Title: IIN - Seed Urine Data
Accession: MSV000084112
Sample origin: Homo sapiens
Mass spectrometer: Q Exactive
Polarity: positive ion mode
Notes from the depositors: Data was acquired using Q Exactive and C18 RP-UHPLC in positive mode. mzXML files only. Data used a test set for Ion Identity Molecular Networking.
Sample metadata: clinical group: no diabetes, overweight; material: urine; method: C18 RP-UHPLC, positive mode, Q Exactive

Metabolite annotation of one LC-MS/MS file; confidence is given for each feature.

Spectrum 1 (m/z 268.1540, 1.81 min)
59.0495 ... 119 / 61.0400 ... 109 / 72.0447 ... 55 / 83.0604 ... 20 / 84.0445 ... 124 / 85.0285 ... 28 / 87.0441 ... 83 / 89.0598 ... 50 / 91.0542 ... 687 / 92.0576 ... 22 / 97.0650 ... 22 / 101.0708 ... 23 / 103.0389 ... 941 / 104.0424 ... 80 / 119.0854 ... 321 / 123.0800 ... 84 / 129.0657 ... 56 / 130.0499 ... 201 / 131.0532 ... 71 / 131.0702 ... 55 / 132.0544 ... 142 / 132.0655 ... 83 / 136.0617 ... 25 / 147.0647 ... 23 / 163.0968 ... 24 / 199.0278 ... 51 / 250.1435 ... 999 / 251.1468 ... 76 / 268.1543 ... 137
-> Ion formula probably C14H22NO4+.
Assigned peaks: 59.0495 C3H7O+; 72.0447 C3H6NO+; 84.0445 C4H6NO+; 87.0441 C4H7O2+; 91.0542 C7H7+; 103.0389 C4H7O3+; 119.0854 C9H11+; 123.0800 C8H11O+; 130.0499 C5H8NO3+; 131.0702 C6H11O3+; 132.0655 C5H10NO3+; 250.1435 C14H20NO3+ loss of H2O; 268.1543 C14H22NO4+ (precursor)

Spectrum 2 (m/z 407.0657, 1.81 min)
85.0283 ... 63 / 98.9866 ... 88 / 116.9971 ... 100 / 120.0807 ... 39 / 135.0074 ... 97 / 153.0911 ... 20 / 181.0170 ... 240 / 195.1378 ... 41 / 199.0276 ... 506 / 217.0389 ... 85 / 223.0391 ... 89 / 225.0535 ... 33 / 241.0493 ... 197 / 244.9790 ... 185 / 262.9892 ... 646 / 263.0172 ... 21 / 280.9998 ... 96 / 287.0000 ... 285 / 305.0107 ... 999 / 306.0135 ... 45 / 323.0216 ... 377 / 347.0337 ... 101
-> Unknown.

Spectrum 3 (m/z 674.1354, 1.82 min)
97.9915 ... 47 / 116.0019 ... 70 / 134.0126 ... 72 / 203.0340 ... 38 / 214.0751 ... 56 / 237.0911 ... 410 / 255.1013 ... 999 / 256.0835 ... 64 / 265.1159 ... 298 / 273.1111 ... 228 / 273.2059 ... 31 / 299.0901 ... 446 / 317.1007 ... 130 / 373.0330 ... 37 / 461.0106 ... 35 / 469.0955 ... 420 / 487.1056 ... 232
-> Unassigned.

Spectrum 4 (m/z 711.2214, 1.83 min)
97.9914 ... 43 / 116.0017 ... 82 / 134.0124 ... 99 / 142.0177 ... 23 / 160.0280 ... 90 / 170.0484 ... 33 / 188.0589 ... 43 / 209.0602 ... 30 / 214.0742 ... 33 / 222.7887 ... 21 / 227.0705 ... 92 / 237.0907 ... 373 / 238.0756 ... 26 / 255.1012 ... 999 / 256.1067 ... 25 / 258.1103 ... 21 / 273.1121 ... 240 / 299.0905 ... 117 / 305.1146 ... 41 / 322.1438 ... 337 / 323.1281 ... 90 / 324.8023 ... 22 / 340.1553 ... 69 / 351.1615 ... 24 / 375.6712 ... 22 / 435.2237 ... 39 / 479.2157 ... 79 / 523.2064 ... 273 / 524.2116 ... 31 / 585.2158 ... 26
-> Unassigned.

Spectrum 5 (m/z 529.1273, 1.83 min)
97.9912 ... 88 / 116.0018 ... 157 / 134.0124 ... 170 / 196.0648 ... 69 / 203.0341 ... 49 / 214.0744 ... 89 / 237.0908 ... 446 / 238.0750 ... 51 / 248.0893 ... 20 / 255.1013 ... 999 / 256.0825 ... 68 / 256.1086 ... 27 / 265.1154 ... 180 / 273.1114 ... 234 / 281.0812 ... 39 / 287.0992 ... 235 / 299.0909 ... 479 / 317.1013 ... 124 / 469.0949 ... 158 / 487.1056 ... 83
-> Not annotated.

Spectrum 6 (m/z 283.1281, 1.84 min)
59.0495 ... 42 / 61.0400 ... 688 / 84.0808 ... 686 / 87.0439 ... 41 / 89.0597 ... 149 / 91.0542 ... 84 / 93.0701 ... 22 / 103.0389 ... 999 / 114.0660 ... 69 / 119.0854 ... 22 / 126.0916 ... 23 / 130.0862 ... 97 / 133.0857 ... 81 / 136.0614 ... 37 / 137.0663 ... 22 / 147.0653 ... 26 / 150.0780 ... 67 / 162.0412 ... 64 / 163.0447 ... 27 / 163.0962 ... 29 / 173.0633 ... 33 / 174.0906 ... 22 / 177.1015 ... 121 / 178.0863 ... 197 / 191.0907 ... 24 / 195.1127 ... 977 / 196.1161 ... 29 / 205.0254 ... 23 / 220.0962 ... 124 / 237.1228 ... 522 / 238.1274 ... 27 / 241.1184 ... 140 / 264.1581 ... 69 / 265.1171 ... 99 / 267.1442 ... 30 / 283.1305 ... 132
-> C13H19N2O5+; most likely C13H18N2O5 as [M+H]+. No structure assigned. Likely class: Carboxylic acids and derivatives.
Assigned peaks: 59.0495 C3H7O+; 84.0808 C5H10N+; 87.0439 C4H7O2+; 89.0597 C4H9O2+; 91.0542 C7H7+; 103.0389 C4H7O3+; 130.0862 C6H12NO2+; 133.0857 C6H13O3+; 177.1015 C10H13N2O+; 178.0863 C10H12NO2+; 195.1127 C10H15N2O2+ loss of C3H4O3; 220.0962 C12H14NO3+ loss of CH5NO2; 237.1228 C12H17N2O3+ loss of CH2O2; 241.1184 C11H17N2O4+ loss of C2H2O; 265.1171 C13H17N2O4+ loss of H2O; 283.1305 C13H19N2O5+ (precursor)

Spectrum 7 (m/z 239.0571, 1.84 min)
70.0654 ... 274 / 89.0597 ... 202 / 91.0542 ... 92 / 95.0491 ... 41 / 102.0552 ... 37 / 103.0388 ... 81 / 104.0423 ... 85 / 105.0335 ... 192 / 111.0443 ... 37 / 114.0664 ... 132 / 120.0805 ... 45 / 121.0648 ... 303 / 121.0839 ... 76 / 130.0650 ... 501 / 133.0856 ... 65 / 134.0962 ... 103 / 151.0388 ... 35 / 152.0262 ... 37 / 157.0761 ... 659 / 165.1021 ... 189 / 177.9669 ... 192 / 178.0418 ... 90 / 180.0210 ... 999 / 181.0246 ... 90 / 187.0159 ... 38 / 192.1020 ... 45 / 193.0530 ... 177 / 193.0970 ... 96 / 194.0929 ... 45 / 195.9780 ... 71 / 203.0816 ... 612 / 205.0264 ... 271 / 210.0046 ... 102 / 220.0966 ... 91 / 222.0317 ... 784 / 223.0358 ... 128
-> C11H12ClN2O2+; most likely C11H11ClN2O2 as [M+H]+. No structure assigned.
Assigned peaks: 70.0654 C4H8N+; 91.0542 C7H7+; 95.0491 C6H7O+; 105.0335 C7H5O+; 120.0805 C8H10N+; 121.0648 C8H9O+; 130.0650 C9H8N+; 134.0962 C9H12N+; 157.0761 C10H9N2+ loss of CH3ClO2; 178.0418 C10H9ClN+ loss of CH3NO2; 180.0210 C9H7ClNO+ loss of C2H5NO; 193.0530 C10H10ClN2+ loss of CH2O2; 203.0816 C11H11N2O2+ loss of HCl; 222.0317 C11H9ClNO2+ loss of NH3

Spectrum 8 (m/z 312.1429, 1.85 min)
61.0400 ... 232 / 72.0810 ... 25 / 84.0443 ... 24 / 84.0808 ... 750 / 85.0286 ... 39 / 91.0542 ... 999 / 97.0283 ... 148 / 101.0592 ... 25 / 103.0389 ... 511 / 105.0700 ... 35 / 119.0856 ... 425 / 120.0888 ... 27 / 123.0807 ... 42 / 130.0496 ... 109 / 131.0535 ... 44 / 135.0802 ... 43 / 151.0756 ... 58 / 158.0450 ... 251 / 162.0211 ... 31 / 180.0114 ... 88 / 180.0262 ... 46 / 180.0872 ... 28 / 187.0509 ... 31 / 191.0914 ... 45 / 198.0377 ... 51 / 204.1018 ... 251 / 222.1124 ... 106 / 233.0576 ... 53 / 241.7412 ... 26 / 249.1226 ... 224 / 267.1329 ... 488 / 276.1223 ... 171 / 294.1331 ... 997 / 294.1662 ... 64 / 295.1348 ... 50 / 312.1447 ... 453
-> Ion formula probably C15H22NO6+.
Assigned peaks: 84.0808 C5H10N+; 91.0542 C7H7+; 97.0283 C5H5O2+; 103.0389 C4H7O3+; 119.0856 C9H11+; 123.0807 C8H11O+; 130.0496 C5H8NO3+; 135.0802 C9H11O+; 151.0756 C9H11O2+; 158.0450 C6H8NO4+; 191.0914 C8H15O5+; 204.1018 C12H14NO2+; 222.1124 C12H16NO3+ loss of C3H6O3; 276.1223 C15H18NO4+ loss of 2 H2O; 294.1331 C15H20NO5+ loss of H2O; 312.1447 C15H22NO6+ (precursor)

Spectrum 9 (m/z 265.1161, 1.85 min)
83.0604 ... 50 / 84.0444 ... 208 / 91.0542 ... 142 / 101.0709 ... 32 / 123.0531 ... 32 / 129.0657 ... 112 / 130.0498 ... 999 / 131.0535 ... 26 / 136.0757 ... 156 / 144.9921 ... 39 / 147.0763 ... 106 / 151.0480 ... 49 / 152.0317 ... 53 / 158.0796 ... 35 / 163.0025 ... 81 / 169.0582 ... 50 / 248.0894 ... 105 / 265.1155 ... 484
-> Composition C13H17N2O4+; not identified further. Possibly an in-source product of 3.
Assigned peaks: 83.0604 C4H7N2+; 84.0444 C4H6NO+; 91.0542 C7H7+; 129.0657 C5H9N2O2+; 130.0498 C5H8NO3+; 136.0757 C8H10NO+; 147.0763 C5H11N2O3+; 265.1155 C13H17N2O4+ (precursor)

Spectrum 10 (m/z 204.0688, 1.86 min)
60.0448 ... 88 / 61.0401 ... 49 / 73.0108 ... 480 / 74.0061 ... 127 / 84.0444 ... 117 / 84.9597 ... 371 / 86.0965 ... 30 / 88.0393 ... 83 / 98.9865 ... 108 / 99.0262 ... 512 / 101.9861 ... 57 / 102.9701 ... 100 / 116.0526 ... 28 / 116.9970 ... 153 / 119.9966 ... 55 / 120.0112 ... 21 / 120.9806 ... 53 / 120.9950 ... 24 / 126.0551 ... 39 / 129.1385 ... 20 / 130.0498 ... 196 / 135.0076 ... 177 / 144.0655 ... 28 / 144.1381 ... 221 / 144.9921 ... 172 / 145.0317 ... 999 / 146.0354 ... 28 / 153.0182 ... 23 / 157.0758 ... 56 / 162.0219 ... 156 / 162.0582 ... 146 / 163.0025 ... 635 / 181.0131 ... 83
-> C8H14NO3S+; most likely C8H13NO3S as [M+H]+. No structure assigned.
Assigned peaks: 60.0448 C2H6NO+; 73.0108 C3H5S+; 74.0061 C2H4NS+; 84.0444 C4H6NO+; 88.0393 C3H6NO2+; 99.0262 C5H7S+; 130.0498 C5H8NO3+ loss of C3H6S; 145.0317 C6H9O2S+ loss of C2H5NO; 162.0219 C5H8NO3S+ loss of C3H6; 162.0582 C6H12NO2S+ loss of C2H2O
Candidates for C8H13NO3S [M+H]+, with the chance of each: 3-acetyl-2-ethyl-1,3-thiazolidine-4-carboxylic acid, CCC1SCC(C(=O)O)N1C(C)=O 11%; N-acetyl-S-allylcysteine, C=CCSCC(NC(C)=O)C(=O)O 11%; none of these 78%

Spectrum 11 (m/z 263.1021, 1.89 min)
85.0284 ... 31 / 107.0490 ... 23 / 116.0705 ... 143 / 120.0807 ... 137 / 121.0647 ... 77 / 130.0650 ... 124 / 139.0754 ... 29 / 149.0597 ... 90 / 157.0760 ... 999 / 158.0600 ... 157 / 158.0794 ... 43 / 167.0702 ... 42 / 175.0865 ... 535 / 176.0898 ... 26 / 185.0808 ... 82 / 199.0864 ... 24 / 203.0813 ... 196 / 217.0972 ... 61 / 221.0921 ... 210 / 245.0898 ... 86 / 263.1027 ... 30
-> Composition C13H15N2O4+; not identified further.
Assigned peaks: 116.0705 C5H10NO2+; 120.0807 C8H10N+; 121.0647 C8H9O+; 130.0650 C9H8N+; 149.0597 C9H9O2+; 157.0760 C10H9N2+; 158.0600 C10H8NO+; 167.0702 C9H11O3+ loss of C4H4N2O; 175.0865 C10H11N2O+ loss of C3H4O3; 185.0808 C9H13O4+ loss of C4H2N2; 203.0813 C11H11N2O2+ loss of C2H4O2; 217.0972 C12H13N2O2+ loss of CH2O2; 221.0921 C11H13N2O3+ loss of C2H2O; 263.1027 C13H15N2O4+ (precursor)

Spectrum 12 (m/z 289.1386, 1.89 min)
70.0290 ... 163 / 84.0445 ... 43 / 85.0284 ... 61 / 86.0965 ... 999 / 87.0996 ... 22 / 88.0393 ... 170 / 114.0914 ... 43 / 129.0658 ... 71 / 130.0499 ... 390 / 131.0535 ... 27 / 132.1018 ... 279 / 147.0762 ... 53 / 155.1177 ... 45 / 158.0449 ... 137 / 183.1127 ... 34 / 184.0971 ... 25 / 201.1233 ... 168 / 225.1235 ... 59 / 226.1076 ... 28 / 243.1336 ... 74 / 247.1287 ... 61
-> C12H21N2O6+; most likely C12H20N2O6 as [M+H]+. No structure assigned.
Assigned peaks: 70.0290 C3H4NO+; 84.0445 C4H6NO+; 85.0284 C4H5O2+; 86.0965 C5H12N+; 88.0393 C3H6NO2+; 114.0914 C6H12NO+; 129.0658 C5H9N2O2+; 130.0499 C5H8NO3+; 132.1018 C6H14NO2+; 147.0762 C5H11N2O3+; 155.1177 C8H15N2O+; 158.0449 C6H8NO4+; 201.1233 C9H17N2O3+ loss of C3H4O3; 225.1235 C11H17N2O3+ loss of CH2O2 + H2O; 243.1336 C11H19N2O4+ loss of CH2O2; 247.1287 C10H19N2O5+ loss of C2H2O

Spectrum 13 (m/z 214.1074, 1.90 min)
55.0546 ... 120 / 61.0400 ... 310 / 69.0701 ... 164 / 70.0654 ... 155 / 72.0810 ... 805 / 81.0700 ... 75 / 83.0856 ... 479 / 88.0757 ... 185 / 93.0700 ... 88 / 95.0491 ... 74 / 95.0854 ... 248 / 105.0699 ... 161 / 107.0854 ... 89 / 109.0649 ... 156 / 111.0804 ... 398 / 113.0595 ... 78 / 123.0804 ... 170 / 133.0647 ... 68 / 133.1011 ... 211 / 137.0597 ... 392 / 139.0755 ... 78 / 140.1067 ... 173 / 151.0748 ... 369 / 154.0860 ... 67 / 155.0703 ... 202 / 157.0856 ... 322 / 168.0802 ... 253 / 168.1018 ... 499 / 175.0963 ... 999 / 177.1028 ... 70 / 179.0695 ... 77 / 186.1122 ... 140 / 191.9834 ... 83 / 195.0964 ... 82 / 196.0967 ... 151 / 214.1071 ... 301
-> Composition C10H16NO4+; not identified further.
Assigned peaks: 55.0546 C4H7+; 69.0701 C5H9+; 70.0654 C4H8N+; 72.0810 C4H10N+; 81.0700 C6H9+; 83.0856 C6H11+; 88.0757 C4H10NO+; 93.0700 C7H9+; 95.0491 C6H7O+; 95.0854 C7H11+; 105.0699 C8H9+; 107.0854 C8H11+; 109.0649 C7H9O+; 111.0804 C7H11O+; 113.0595 C6H9O2+; 123.0804 C8H11O+ loss of C2H5NO3; 133.0647 C9H9O+ loss of CH7NO3; 137.0597 C8H9O2+ loss of C2H7NO2; 139.0755 C8H11O2+ loss of C2H5NO2; 140.1067 C8H14NO+ loss of C2H2O3; 151.0748 C9H11O2+ loss of CH5NO2; 154.0860 C8H12NO2+ loss of C2H4O2; 155.0703 C8H11O3+ loss of C2H5NO; 157.0856 C8H13O3+ loss of C2H3NO; 168.1018 C9H14NO2+ loss of CH2O2; 175.0963 C8H15O4+ loss of C2HN; 179.0695 C10H11O3+ loss of H2O + NH3; 186.1122 C9H16NO3+ loss of CO; 196.0967 C10H14NO3+ loss of H2O; 214.1071 C10H16NO4+ (precursor)
Candidates for C10H17NO5 [M+H-H2O]+, with the chance of each: Suberyl glycine, O=C(O)CCCCCCC(=O)NCC(=O)O 30%; none of these 70%

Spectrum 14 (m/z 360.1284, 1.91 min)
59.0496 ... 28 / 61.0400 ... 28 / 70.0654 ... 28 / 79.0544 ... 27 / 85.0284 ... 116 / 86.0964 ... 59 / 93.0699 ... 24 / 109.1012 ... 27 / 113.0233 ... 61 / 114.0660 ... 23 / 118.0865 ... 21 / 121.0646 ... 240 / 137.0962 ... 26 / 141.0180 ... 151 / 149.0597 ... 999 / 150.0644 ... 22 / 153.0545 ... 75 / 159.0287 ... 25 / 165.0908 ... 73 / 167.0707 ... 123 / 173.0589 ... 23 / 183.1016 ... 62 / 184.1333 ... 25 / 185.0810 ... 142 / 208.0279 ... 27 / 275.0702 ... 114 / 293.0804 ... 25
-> Composition C15H22NO9+; not identified further.
Assigned peaks: 85.0284 C4H5O2+; 113.0233 C5H5O3+; 121.0646 C8H9O+; 141.0180 C6H5O4+; 149.0597 C9H9O2+; 153.0545 C8H9O3+; 165.0908 C10H13O2+; 167.0707 C9H11O3+; 183.1016 C10H15O3+; 185.0810 C9H13O4+

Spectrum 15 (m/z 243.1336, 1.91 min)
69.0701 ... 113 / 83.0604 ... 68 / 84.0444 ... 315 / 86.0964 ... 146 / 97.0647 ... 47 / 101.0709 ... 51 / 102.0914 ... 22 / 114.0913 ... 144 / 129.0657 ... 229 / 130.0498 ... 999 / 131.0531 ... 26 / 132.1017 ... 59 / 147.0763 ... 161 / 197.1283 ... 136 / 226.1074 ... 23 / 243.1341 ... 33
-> Composition C11H19N2O4+; not identified further.
Assigned peaks: 69.0701 C5H9+; 83.0604 C4H7N2+; 84.0444 C4H6NO+; 86.0964 C5H12N+; 97.0647 C6H9O+; 101.0709 C4H9N2O+; 114.0913 C6H12NO+; 129.0657 C5H9N2O2+; 130.0498 C5H8NO3+; 132.1017 C6H14NO2+; 147.0763 C5H11N2O3+ loss of C6H8O; 197.1283 C10H17N2O2+ loss of CH2O2; 243.1341 C11H19N2O4+ (precursor)

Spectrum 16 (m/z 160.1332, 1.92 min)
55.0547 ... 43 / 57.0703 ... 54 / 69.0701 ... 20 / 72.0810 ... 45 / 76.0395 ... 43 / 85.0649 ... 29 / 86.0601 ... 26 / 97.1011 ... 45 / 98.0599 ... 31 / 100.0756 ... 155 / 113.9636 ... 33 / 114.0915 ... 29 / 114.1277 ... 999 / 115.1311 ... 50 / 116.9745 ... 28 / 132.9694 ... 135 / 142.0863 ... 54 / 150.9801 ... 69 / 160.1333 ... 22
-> Composition C8H18NO2+; not identified further. Likely class: Carboxylic acids and derivatives.
Assigned peaks: 55.0547 C4H7+; 57.0703 C4H9+; 72.0810 C4H10N+ loss of C4H8O2; 76.0395 C2H6NO2+ loss of C6H12; 97.1011 C7H13+ loss of CH5NO2; 100.0756 C5H10NO+ loss of C3H8O; 114.1277 C7H16N+ loss of CH2O2; 160.1333 C8H18NO2+ (precursor)

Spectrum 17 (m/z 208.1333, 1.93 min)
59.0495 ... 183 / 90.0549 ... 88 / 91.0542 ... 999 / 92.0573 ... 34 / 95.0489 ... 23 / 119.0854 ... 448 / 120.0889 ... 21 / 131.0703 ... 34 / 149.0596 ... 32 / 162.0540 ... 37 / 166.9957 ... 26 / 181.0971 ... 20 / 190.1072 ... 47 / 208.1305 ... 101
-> Composition C12H18NO2+; not identified further.
Assigned peaks: 59.0495 C3H7O+; 90.0549 C3H8NO2+; 91.0542 C7H7+; 119.0854 C9H11+ loss of C3H7NO2

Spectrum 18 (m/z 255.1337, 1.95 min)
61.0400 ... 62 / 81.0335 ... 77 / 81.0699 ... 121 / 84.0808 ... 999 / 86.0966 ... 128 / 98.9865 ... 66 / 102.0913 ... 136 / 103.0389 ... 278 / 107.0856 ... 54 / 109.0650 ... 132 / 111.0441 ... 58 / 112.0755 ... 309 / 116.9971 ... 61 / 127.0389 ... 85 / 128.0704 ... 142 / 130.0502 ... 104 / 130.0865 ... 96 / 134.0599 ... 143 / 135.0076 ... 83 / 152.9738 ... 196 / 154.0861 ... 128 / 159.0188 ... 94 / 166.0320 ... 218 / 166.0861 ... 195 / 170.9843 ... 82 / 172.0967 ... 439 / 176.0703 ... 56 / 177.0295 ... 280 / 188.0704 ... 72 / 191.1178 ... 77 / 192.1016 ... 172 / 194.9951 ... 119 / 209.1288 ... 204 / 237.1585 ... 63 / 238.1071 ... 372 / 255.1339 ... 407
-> C12H19N2O4+; most likely C12H18N2O4 as [M+H]+. No structure assigned.
Assigned peaks: 81.0335 C5H5O+; 81.0699 C6H9+; 84.0808 C5H10N+; 86.0966 C5H12N+; 102.0913 C5H12NO+; 103.0389 C4H7O3+; 107.0856 C8H11+; 109.0650 C7H9O+; 111.0441 C6H7O2+; 112.0755 C6H10NO+; 127.0389 C6H7O3+; 128.0704 C6H10NO2+; 130.0502 C5H8NO3+; 130.0865 C6H12NO2+; 134.0599 C8H8NO+; 154.0861 C8H12NO2+; 166.0861 C9H12NO2+ loss of C3H7NO2; 172.0967 C8H14NO3+ loss of C4H5NO; 176.0703 C10H10NO2+ loss of C2H9NO2; 188.0704 C11H10NO2+ loss of CH9NO2; 191.1178 C11H15N2O+ loss of CH2O2 + H2O; 192.1016 C11H14NO2+ loss of CH5NO2; 209.1288 C11H17N2O2+ loss of CH2O2; 238.1071 C12H16NO4+ loss of NH3; 255.1339 C12H19N2O4+ (precursor)
